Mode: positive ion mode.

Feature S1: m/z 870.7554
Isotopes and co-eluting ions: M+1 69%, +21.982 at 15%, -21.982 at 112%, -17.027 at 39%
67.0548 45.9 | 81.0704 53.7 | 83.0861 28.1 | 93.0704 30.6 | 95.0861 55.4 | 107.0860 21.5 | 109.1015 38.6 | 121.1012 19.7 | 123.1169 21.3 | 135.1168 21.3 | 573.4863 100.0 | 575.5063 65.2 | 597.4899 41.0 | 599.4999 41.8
[M+NH4]+ of TG 52:5, C55H96O6 (rule-based lipid annotation). Elutes at 1055 s.
Peaks: 67.0548 C5H7+; 81.0704 C6H9+; 83.0861 C6H11+; 93.0704 C7H9+; 95.0861 C7H11+; 107.0860 C8H11+; 109.1015 C8H13+; 121.1012 C9H13+; 123.1169 C9H15+; 135.1168 C10H15+; 575.5063 C37H67O4+; 597.4899 C39H65O4+

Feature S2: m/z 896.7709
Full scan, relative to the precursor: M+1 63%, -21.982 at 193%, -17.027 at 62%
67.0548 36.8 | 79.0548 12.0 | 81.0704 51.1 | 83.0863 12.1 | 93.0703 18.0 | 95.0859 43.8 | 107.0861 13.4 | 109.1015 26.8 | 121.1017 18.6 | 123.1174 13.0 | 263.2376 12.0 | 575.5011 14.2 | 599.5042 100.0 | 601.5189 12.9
Tentative composition C57H102NO6+. Elutes at 1056 s.
Peaks: 67.0548 C5H7+; 79.0548 C6H7+; 81.0704 C6H9+; 83.0863 C6H11+; 93.0703 C7H9+; 95.0859 C7H11+; 107.0861 C8H11+; 109.1015 C8H13+; 121.1017 C9H13+; 123.1174 C9H15+; 263.2376 C18H31O+; 599.5042 C39H67O4+; 601.5189 C39H69O4+

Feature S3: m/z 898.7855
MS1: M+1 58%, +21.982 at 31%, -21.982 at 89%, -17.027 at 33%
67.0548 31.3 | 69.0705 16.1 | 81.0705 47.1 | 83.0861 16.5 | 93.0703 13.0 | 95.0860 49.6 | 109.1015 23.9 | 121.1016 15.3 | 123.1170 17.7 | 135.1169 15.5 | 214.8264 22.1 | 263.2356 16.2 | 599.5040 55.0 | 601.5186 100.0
triacylglycerol; TG 54:5; C57H100O6; [M+NH4]+. Only the total of carbons and double bonds is known. Elutes at 1057 s.
Peaks: 67.0548 C5H7+; 69.0705 C5H9+; 81.0705 C6H9+; 83.0861 C6H11+; 93.0703 C7H9+; 95.0860 C7H11+; 109.1015 C8H13+; 121.1016 C9H13+; 123.1170 C9H15+; 135.1169 C10H15+; 599.5040 C39H67O4+

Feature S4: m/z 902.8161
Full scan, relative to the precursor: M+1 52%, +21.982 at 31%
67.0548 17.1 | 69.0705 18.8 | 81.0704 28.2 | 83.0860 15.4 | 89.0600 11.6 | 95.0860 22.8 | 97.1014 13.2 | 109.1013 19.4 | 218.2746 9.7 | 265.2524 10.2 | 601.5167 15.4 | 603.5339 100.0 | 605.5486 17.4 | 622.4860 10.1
Lipid: TG 54:3 (C57H104O6, [M+NH4]+). Sum composition; the individual chains are not resolved. Elutes at 1058 s.
Peaks: 67.0548 C5H7+; 69.0705 C5H9+; 81.0704 C6H9+; 83.0860 C6H11+; 95.0860 C7H11+; 97.1014 C7H13+; 109.1013 C8H13+

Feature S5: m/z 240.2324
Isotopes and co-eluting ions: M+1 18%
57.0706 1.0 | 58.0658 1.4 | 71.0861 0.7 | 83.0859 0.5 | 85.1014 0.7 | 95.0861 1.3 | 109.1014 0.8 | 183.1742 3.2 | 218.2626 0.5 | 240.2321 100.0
Ion formula C15H30NO+; adduct and structure open. Elutes at 1058 s.
Chance of each structure: Lauric isopropanolamide, CCCCCCCCCCCC(=O)NCC(C)O as [M+H-H2O]+: 0.15; N-cyclopropyldodecanamide, CCCCCCCCCCCC(=O)NC1CC1 as [M+H]+: 0.04; N-(3-hydroxypropyl)dodecanamide, CCCCCCCCCCCC(=O)NCCCO as [M+H-H2O]+: 0.04; not listed: 0.77
Peaks: 57.0706 C4H9+ loss of C11H21NO; 58.0658 C3H8N+ loss of C12H22O; 71.0861 C5H11+ loss of C10H19NO; 83.0859 C6H11+ loss of C9H19NO; 85.1014 C6H13+ loss of C9H17NO; 95.0861 C7H11+ loss of C8H19NO; 109.1014 C8H13+ loss of C7H17NO; 183.1742 C12H23O+ loss of C3H7N; 240.2321 C15H30NO+ (precursor)

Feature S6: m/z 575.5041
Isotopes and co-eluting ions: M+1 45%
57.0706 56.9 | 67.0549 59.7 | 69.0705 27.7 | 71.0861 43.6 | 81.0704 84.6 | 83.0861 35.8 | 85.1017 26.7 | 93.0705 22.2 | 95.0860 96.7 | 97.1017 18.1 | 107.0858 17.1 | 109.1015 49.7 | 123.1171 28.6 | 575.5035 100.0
Ion formula C37H67O4+; adduct and structure open. Likely class: Glycerolipids. Elutes at 1060 s.
Peaks: 57.0706 C4H9+; 67.0549 C5H7+; 69.0705 C5H9+; 71.0861 C5H11+; 81.0704 C6H9+; 83.0861 C6H11+; 85.1017 C6H13+; 93.0705 C7H9+; 95.0860 C7H11+; 97.1017 C7H13+; 107.0858 C8H11+; 109.1015 C8H13+; 123.1171 C9H15+; 575.5035 C37H67O4+ (precursor)

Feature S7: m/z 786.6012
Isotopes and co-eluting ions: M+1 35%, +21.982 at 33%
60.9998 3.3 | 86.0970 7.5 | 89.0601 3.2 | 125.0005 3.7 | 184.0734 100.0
PC 36:2, C44H84NO8P, [M+H]+; phosphatidylcholine by its class-specific fragments. Sum composition; the individual chains are not resolved. Elutes at 1060 s.
Peaks: 86.0970 C5H12N+; 184.0734 C5H15NO4P+

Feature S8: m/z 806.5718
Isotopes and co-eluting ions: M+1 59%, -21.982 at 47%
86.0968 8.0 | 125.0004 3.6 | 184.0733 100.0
PC 38:6, C46H80NO8P, [M+H]+; phosphatidylcholine by its class-specific fragments. Only the total of carbons and double bonds is known. Elutes at 1060 s.
Peaks: 86.0968 C5H12N+; 184.0733 C5H15NO4P+

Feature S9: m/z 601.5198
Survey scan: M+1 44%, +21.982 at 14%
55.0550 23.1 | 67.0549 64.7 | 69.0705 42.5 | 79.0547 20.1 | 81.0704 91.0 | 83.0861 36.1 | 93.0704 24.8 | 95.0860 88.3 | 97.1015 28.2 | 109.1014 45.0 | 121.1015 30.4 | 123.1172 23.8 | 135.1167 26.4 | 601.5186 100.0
Ion formula C39H69O4+; adduct and structure open. Elutes at 1065 s.
Peaks: 55.0550 C4H7+; 67.0549 C5H7+; 69.0705 C5H9+; 79.0547 C6H7+; 81.0704 C6H9+; 83.0861 C6H11+; 93.0704 C7H9+; 95.0860 C7H11+; 97.1015 C7H13+; 109.1014 C8H13+; 121.1015 C9H13+; 123.1172 C9H15+; 135.1167 C10H15+; 601.5186 C39H69O4+ (precursor)

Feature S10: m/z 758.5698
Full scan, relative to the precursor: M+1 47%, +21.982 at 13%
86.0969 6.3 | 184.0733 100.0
[M+H]+ of PC 34:2, C42H80NO8P (rule-based lipid annotation). Elutes at 1066 s.
Peaks: 86.0969 C5H12N+; 184.0733 C5H15NO4P+

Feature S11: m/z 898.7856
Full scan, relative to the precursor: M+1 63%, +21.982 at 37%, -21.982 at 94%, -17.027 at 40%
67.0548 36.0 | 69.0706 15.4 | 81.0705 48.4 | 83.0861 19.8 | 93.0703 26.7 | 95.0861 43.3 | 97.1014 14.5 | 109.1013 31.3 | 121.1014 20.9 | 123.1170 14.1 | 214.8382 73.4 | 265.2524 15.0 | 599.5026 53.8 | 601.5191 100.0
triacylglycerol; TG 54:5; C57H100O6; [M+NH4]+. Only the total of carbons and double bonds is known. Elutes at 1069 s.
Peaks: 67.0548 C5H7+; 69.0706 C5H9+; 81.0705 C6H9+; 83.0861 C6H11+; 93.0703 C7H9+; 95.0861 C7H11+; 97.1014 C7H13+; 109.1013 C8H13+; 121.1014 C9H13+; 123.1170 C9H15+; 601.5191 C39H69O4+

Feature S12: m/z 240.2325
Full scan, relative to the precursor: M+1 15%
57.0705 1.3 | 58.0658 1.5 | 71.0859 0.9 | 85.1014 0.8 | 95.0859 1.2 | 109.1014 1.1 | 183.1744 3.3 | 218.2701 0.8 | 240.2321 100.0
Ion formula C15H30NO+; adduct and structure open. Elutes at 1069 s.
Peaks: 57.0705 C4H9+ loss of C11H21NO; 58.0658 C3H8N+ loss of C12H22O; 71.0859 C5H11+ loss of C10H19NO; 85.1014 C6H13+ loss of C9H17NO; 95.0859 C7H11+ loss of C8H19NO; 109.1014 C8H13+ loss of C7H17NO; 183.1744 C12H23O+ loss of C3H7N; 240.2321 C15H30NO+ (precursor)

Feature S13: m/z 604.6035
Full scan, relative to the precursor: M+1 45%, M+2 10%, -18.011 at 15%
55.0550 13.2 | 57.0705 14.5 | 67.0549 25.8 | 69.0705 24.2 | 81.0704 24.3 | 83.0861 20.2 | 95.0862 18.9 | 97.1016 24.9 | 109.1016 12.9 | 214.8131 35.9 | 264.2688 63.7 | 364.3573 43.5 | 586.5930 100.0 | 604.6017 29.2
Head-group and chain ions give ceramide: Cer 18:1;O2/22:0, C40H79NO3, [M+H-H2O]+. Double-bond positions are not determined. Elutes at 1070 s.
Peaks: 55.0550 C4H7+; 57.0705 C4H9+; 67.0549 C5H7+; 69.0705 C5H9+; 81.0704 C6H9+; 83.0861 C6H11+; 95.0862 C7H11+; 97.1016 C7H13+; 109.1016 C8H13+; 264.2688 C18H34N+; 364.3573 C24H46NO+; 586.5930 C40H76NO+ loss of H2O; 604.6017 C40H78NO2+ (precursor)

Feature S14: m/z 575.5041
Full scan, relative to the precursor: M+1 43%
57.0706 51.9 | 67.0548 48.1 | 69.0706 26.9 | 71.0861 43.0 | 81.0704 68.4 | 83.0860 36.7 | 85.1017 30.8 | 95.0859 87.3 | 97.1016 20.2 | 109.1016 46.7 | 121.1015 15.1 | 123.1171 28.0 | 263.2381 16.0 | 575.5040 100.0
Ion formula C37H67O4+; adduct and structure open. Likely class: Glycerolipids. Elutes at 1072 s.
Peaks: 57.0706 C4H9+; 67.0548 C5H7+; 69.0706 C5H9+; 71.0861 C5H11+; 81.0704 C6H9+; 83.0860 C6H11+; 85.1017 C6H13+; 95.0859 C7H11+; 97.1016 C7H13+; 109.1016 C8H13+; 121.1015 C9H13+; 123.1171 C9H15+; 263.2381 C18H31O+; 575.5040 C37H67O4+ (precursor)

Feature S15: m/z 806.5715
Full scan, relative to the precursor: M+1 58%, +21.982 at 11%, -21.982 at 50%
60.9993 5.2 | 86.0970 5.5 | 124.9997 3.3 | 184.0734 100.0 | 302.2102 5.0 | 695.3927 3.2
Fragments are those of a phosphatidylcholine. Mass fits PC 38:6, C46H80NO8P, as [M+H]+. Sum composition; the individual chains are not resolved. Elutes at 1075 s.
Peaks: 86.0970 C5H12N+; 184.0734 C5H15NO4P+

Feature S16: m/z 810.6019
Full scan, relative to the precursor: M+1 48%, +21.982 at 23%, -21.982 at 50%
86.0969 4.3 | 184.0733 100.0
phosphatidylcholine; PC 38:4; C46H84NO8P; [M+H]+. Only the total of carbons and double bonds is known. Elutes at 1075 s.
Peaks: 86.0969 C5H12N+; 184.0733 C5H15NO4P+

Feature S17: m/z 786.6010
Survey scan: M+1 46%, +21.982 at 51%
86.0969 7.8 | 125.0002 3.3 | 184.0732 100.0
Lipid: PC 36:2 (C44H84NO8P, [M+H]+). Elutes at 1077 s.
Peaks: 86.0969 C5H12N+; 184.0732 C5H15NO4P+

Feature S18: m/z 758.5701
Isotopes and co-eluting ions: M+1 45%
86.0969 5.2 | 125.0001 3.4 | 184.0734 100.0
phosphatidylcholine; PC 34:2; C42H80NO8P; [M+H]+. Only the total of carbons and double bonds is known. Elutes at 1079 s.
Peaks: 86.0969 C5H12N+; 184.0734 C5H15NO4P+

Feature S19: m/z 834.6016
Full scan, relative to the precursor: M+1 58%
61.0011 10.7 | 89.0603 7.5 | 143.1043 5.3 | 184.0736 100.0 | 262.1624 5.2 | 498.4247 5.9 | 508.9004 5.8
Lipid: PC 40:6 (C48H84NO8P, [M+H]+). Elutes at 1079 s.
Peaks: 184.0736 C5H15NO4P+

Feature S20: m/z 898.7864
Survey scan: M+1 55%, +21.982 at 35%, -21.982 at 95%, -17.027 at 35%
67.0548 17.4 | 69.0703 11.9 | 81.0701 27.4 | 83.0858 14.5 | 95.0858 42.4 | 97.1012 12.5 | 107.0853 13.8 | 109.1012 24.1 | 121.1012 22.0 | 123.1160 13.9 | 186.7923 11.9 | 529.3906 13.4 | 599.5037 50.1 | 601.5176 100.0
[M+NH4]+ of TG 54:5, C57H100O6 (rule-based lipid annotation). Sum composition; the individual chains are not resolved. Elutes at 1080 s.
Peaks: 67.0548 C5H7+; 69.0703 C5H9+; 81.0701 C6H9+; 83.0858 C6H11+; 95.0858 C7H11+; 97.1012 C7H13+; 107.0853 C8H11+; 109.1012 C8H13+; 121.1012 C9H13+; 529.3906 C33H53O5+; 599.5037 C39H67O4+

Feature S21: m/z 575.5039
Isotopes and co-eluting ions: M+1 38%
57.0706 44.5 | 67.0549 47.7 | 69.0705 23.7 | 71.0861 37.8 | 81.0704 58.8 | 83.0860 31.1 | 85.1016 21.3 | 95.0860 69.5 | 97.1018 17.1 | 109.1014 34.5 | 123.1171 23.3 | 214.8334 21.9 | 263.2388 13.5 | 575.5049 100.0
Ion formula C37H67O4+; adduct and structure open. Elutes at 1083 s.
Peaks: 57.0706 C4H9+; 67.0549 C5H7+; 69.0705 C5H9+; 71.0861 C5H11+; 81.0704 C6H9+; 83.0860 C6H11+; 85.1016 C6H13+; 95.0860 C7H11+; 97.1018 C7H13+; 109.1014 C8H13+; 123.1171 C9H15+; 263.2388 C18H31O+; 575.5049 C37H67O4+ (precursor)

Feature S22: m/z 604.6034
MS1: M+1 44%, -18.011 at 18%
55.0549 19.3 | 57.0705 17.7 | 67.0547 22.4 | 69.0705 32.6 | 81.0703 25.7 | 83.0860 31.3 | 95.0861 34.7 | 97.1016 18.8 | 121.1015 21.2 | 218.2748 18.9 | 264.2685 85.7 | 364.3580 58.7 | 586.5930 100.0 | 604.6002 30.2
Level 3: Cer 18:1;O2/22:0 | C40H79NO3 | [M+H-H2O]+. Double-bond positions are not determined. Elutes at 1083 s.
Peaks: 55.0549 C4H7+; 57.0705 C4H9+; 67.0547 C5H7+; 69.0705 C5H9+; 81.0703 C6H9+; 83.0860 C6H11+; 95.0861 C7H11+; 97.1016 C7H13+; 121.1015 C9H13+; 264.2685 C18H34N+; 364.3580 C24H46NO+; 586.5930 C40H76NO+ loss of H2O; 604.6002 C40H78NO2+ (precursor)

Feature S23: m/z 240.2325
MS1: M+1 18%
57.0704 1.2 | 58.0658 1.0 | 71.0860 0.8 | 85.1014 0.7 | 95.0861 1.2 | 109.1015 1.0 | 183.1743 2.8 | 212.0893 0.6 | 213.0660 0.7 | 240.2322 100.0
Ion formula C15H30NO+; adduct and structure open. Elutes at 1083 s.
Peaks: 57.0704 C4H9+ loss of C11H21NO; 58.0658 C3H8N+ loss of C12H22O; 71.0860 C5H11+ loss of C10H19NO; 85.1014 C6H13+ loss of C9H17NO; 95.0861 C7H11+ loss of C8H19NO; 109.1015 C8H13+ loss of C7H17NO; 183.1743 C12H23O+ loss of C3H7N; 240.2322 C15H30NO+ (precursor)

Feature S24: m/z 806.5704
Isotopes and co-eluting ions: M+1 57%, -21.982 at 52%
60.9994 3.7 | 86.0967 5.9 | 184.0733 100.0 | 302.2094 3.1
[M+H]+ of PC 38:6, C46H80NO8P (rule-based lipid annotation). Sum composition; the individual chains are not resolved. Elutes at 1090 s.
Peaks: 86.0967 C5H12N+; 184.0733 C5H15NO4P+

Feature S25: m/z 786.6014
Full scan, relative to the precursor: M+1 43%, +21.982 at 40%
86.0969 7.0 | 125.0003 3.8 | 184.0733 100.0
[M+H]+ of PC 36:2, C44H84NO8P (rule-based lipid annotation). Only the total of carbons and double bonds is known. Elutes at 1090 s.
Peaks: 86.0969 C5H12N+; 184.0733 C5H15NO4P+

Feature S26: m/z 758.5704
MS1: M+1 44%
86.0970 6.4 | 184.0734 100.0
PC 34:2, C42H80NO8P, [M+H]+; phosphatidylcholine by its class-specific fragments. Only the total of carbons and double bonds is known. Elutes at 1091 s.
Peaks: 86.0970 C5H12N+; 184.0734 C5H15NO4P+

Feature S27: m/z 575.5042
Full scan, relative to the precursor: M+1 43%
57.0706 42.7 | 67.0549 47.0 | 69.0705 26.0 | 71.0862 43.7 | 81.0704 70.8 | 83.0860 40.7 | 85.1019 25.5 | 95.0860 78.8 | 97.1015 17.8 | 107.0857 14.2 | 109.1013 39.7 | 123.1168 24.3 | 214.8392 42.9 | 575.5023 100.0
Ion formula C37H67O4+; adduct and structure open. Likely class: Glycerolipids. Elutes at 1094 s.
Peaks: 57.0706 C4H9+; 67.0549 C5H7+; 69.0705 C5H9+; 71.0862 C5H11+; 81.0704 C6H9+; 83.0860 C6H11+; 85.1019 C6H13+; 95.0860 C7H11+; 97.1015 C7H13+; 107.0857 C8H11+; 109.1013 C8H13+; 123.1168 C9H15+; 575.5023 C37H67O4+ (precursor)

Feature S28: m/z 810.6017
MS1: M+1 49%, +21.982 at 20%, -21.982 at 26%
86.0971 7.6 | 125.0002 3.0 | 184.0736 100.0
Lipid: PC 38:4 (C46H84NO8P, [M+H]+). Sum composition; the individual chains are not resolved. Elutes at 1098 s.
Peaks: 86.0971 C5H12N+; 184.0736 C5H15NO4P+

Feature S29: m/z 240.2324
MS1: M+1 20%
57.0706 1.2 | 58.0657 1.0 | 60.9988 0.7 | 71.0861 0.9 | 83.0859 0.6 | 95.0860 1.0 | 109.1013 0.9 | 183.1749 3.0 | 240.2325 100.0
Ion formula C15H30NO+; adduct and structure open. Elutes at 1098 s.
Peaks: 57.0706 C4H9+ loss of C11H21NO; 58.0657 C3H8N+ loss of C12H22O; 71.0861 C5H11+ loss of C10H19NO; 83.0859 C6H11+ loss of C9H19NO; 95.0860 C7H11+ loss of C8H19NO; 109.1013 C8H13+ loss of C7H17NO; 183.1749 C12H23O+ loss of C3H7N; 240.2325 C15H30NO+ (precursor)

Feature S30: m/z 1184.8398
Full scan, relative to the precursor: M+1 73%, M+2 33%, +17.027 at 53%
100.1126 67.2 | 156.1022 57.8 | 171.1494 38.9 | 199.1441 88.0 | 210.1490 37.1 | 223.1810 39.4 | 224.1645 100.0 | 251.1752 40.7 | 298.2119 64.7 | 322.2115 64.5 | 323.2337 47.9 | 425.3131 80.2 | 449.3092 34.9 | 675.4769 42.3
Ion formula C62H110N11O11+; adduct and structure open. Elutes at 1099 s.
Peaks: 100.1126 C6H14N+; 156.1022 C8H14NO2+; 171.1494 C9H19N2O+; 199.1441 C10H19N2O2+; 210.1490 C12H20NO2+; 223.1810 C13H23N2O+; 224.1645 C13H22NO2+; 251.1752 C12H21N5O+•; 298.2119 C11H24N9O+; 322.2115 C13H24N9O+; 323.2337 C18H31N2O3+; 449.3092 C19H41N6O6+

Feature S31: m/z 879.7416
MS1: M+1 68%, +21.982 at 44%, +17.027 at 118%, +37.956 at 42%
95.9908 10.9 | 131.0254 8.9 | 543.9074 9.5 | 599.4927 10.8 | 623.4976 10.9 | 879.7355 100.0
No annotation. Elutes at 1100 s.

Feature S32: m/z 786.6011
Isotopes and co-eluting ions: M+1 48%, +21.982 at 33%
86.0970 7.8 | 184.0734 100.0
Lipid: PC 36:2 (C44H84NO8P, [M+H]+). Only the total of carbons and double bonds is known. Elutes at 1102 s.
Peaks: 86.0970 C5H12N+; 184.0734 C5H15NO4P+

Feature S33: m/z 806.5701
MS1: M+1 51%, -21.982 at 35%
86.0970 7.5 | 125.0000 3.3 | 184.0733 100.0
phosphatidylcholine; PC 38:6; C46H80NO8P; [M+H]+. Only the total of carbons and double bonds is known. Elutes at 1102 s.
Peaks: 86.0970 C5H12N+; 184.0733 C5H15NO4P+

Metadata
Sample origin: Mus musculus
MS platform: Thermo Q Exactive HF-X Orbitrap
This injection: genotype: wild type; extract: water/methanol/MTBE liquid-liquid partition; method: reversed phase C18 lipidomics, positive/negative switching; material: liver; strain: C57BL/6J; experimental factor(s): p53 +/+
Title: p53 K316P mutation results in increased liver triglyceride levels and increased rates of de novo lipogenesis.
